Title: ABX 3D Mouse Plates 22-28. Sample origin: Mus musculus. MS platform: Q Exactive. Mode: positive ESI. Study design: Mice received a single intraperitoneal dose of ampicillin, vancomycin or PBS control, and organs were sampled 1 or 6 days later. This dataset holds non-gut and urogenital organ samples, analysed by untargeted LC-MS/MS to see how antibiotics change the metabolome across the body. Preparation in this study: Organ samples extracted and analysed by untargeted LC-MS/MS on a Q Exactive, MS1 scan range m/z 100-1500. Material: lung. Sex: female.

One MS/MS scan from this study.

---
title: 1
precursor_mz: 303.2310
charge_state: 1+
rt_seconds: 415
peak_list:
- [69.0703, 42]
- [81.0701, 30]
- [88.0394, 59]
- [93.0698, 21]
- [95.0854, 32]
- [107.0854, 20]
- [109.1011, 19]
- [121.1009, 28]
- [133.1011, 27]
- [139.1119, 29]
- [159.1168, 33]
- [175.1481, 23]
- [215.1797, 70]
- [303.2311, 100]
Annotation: Composition C20H31O2+; not identified further. Estimated probability 1.00.
Annotated peaks: m/z 69.0703 C5H9+; m/z 81.0701 C6H9+; m/z 93.0698 C7H9+; m/z 95.0854 C7H11+; m/z 107.0854 C8H11+; m/z 109.1011 C8H13+; m/z 121.1009 C9H13+; m/z 133.1011 C10H13+; m/z 139.1119 C9H15O+; m/z 159.1168 C12H15+; m/z 175.1481 C13H19+; m/z 215.1797 C16H23+ (C4H8O2 lost); m/z 303.2311 C20H31O2+ precursor
